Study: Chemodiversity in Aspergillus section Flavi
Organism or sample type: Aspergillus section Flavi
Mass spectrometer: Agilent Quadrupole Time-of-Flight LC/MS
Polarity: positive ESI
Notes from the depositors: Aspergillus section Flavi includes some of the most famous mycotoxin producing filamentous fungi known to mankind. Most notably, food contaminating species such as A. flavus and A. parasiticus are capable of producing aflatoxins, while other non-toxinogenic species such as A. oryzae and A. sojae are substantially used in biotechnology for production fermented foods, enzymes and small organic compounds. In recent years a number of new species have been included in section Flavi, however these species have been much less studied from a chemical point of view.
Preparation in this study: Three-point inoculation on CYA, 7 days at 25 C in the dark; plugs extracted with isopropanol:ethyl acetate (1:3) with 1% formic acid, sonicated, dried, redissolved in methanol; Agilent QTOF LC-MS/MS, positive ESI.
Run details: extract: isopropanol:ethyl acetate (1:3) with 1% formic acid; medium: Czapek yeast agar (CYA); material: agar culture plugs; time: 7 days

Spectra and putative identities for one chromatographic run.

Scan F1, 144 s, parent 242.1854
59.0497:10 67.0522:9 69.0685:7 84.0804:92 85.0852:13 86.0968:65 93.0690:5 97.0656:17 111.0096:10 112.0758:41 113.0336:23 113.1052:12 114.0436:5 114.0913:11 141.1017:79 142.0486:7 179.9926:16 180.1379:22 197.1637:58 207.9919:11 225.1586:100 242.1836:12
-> Likely formula C12H23N3O2 ([M+H]+, ion C12H24N3O2+).
Ranked candidates for C12H23N3O2 [M+H]+: 3-(4-aminobutyl)-6-(2-methylpropyl)piperazine-2,5-dione, CC(C)CC1NC(=O)C(CCCCN)NC1=O: 0.34; 3-(4-aminobutyl)-6-[(2S)-butan-2-yl]piperazine-2,5-dione, CCC(C)C1NC(=O)C(CCCCN)NC1=O (in silico): 0.12; other: 0.54
Assigned peaks: 242.1836 = C12H24N3O2+ (precursor); 225.1586 = C12H21N2O2+ (NH3 lost); 197.1637 = C11H21N2O+ (CH3NO lost); 180.1379 = C11H18NO+ (CH6N2O lost); 141.1017 = C7H13N2O+ (C5H11NO lost); 114.0913 = C6H12NO+ (C6H12N2O lost); 113.0336 = C4H5N2O2+ (C8H19N lost); 112.0758 = C6H10NO+ (C6H14N2O lost); 93.0690 = C7H9+ (C5H15N3O2 lost); 86.0968 = C5H12N+ (C7H12N2O2 lost); 84.0804 = C5H10N+ (C7H14N2O2 lost); 59.0497 = C3H7O+ (C9H17N3O lost)

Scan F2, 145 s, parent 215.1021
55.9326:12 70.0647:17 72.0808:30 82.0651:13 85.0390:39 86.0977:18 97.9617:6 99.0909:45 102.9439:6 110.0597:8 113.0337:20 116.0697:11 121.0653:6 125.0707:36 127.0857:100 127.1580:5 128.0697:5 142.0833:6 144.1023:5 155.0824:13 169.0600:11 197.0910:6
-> Likely formula C9H14N2O4 ([M+H]+, ion C9H15N2O4+). Likely class: Carboxylic acids and derivatives.
Assigned peaks: 197.0910 = C9H13N2O3+ (H2O lost); 169.0600 = C7H9N2O3+ (C2H6O lost); 144.1023 = C7H14NO2+ (C2HNO2 lost); 128.0697 = C6H10NO2+ (C3H5NO2 lost); 127.0857 = C6H11N2O+ (C3H4O3 lost); 125.0707 = C6H9N2O+ (C3H6O3 lost); 121.0653 = C8H9O+ (CH6N2O3 lost); 116.0697 = C5H10NO2+ (C4H5NO2 lost); 113.0337 = C4H5N2O2+ (C5H10O2 lost); 110.0597 = C6H8NO+ (C3H7NO3 lost); 99.0909 = C5H11N2+ (C4H4O4 lost); 85.0390 = C3H5N2O+ (C6H10O3 lost); 82.0651 = C5H8N+ (C4H7NO4 lost); 72.0808 = C4H10N+ (C5H5NO4 lost); 70.0647 = C4H8N+ (C5H7NO4 lost)

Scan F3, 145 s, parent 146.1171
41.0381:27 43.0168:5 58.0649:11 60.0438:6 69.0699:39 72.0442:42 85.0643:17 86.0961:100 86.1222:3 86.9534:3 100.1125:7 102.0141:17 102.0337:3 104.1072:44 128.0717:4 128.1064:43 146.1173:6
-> Composition C7H16NO2+; not identified further.
Assigned peaks: 146.1173 = C7H16NO2+ (precursor); 128.1064 = C7H14NO+ (H2O lost); 104.1072 = C5H14NO+ (C2H2O lost); 100.1125 = C6H14N+ (CH2O2 lost); 86.0961 = C5H12N+ (C2H4O2 lost); 85.0643 = C5H9O+ (C2H7NO lost); 72.0442 = C3H6NO+ (C4H10O lost); 69.0699 = C5H9+ (C2H7NO2 lost); 60.0438 = C2H6NO+ (C5H10O lost); 58.0649 = C3H8N+ (C4H8O2 lost); 43.0168 = C2H3O+ (C5H13NO lost); 41.0381 = C3H5+ (C4H11NO2 lost)

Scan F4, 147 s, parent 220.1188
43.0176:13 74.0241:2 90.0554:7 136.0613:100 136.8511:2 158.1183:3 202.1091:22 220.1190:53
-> Likely formula C10H13N5O ([M+H]+, ion C10H14N5O+).
Assigned peaks: 220.1190 = C10H14N5O+ (precursor); 202.1091 = C10H12N5+ (H2O lost); 136.0613 = C5H6N5+ (C5H8O lost); 43.0176 = C2H3O+ (C8H11N5 lost)

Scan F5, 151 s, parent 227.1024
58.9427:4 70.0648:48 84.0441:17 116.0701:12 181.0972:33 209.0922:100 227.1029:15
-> Likely formula C10H14N2O4 ([M+H]+, ion C10H15N2O4+). Likely class: Carboxylic acids and derivatives.
Ranked candidates for C10H14N2O4 [M+H]+: PyroGlu-Pro, O=C1CCC(C(=O)N2CCCC2C(=O)O)N1: 0.49; CC1=NC(C(=O)N2CCCC2C(=O)O)CO1: 0.05; Cyclo(Pro-Glu), O=C(O)CCC1NC(=O)C2CCCN2C1=O: 0.03; other: 0.43
Assigned peaks: 227.1029 = C10H15N2O4+ (precursor); 209.0922 = C10H13N2O3+ (H2O lost); 181.0972 = C9H13N2O2+ (CH2O2 lost); 116.0701 = C5H10NO2+ (C5H5NO2 lost); 84.0441 = C4H6NO+ (C6H9NO3 lost); 70.0648 = C4H8N+ (C6H7NO4 lost)

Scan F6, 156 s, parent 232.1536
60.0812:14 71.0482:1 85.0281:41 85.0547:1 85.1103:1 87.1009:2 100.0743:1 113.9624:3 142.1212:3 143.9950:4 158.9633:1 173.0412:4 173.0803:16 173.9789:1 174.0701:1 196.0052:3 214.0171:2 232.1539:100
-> Level 3: CAR 4:0 | C11H21NO4 | [M+H]+.
Assigned peaks: 232.1539 = C11H22NO4+ (precursor); 173.0803 = C8H13O4+ (C3H9N lost); 85.0281 = C4H5O2+ (C7H17NO2 lost); 60.0812 = C3H10N+ (C8H12O4 lost)

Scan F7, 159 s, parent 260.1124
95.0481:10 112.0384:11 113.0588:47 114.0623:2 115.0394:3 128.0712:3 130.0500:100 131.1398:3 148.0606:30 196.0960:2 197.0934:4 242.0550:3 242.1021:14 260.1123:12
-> Likely formula C11H17NO6 ([M+H]+, ion C11H18NO6+).
Assigned peaks: 260.1123 = C11H18NO6+ (precursor); 242.1021 = C11H16NO5+ (H2O lost); 148.0606 = C5H10NO4+ (C6H8O2 lost); 130.0500 = C5H8NO3+ (C6H10O3 lost); 113.0588 = C6H9O2+ (C5H9NO4 lost); 112.0384 = C5H6NO2+ (C6H12O4 lost); 95.0481 = C6H7O+ (C5H11NO5 lost)

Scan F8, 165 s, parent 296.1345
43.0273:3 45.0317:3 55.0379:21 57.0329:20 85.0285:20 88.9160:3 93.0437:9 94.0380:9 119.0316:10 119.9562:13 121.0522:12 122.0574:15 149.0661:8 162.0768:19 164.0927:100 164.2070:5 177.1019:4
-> Tentative: N6,N6-Dimethyladenosine (C12H17N5O4, [M+H]+), CN(C)c1ncnc2c1ncn2C1OC(CO)C(O)C1O, or a close isomer. Class: Nucleosides, nucleotides, and analogues > Purine nucleosides.
Assigned peaks: 164.0927 = C7H10N5+ (C5H8O4 lost); 162.0768 = C7H8N5+ (C5H10O4 lost); 121.0522 = C7H7NO+•; 93.0437 = C5H5N2+; 85.0285 = C4H5O2+; 57.0329 = C3H5O+
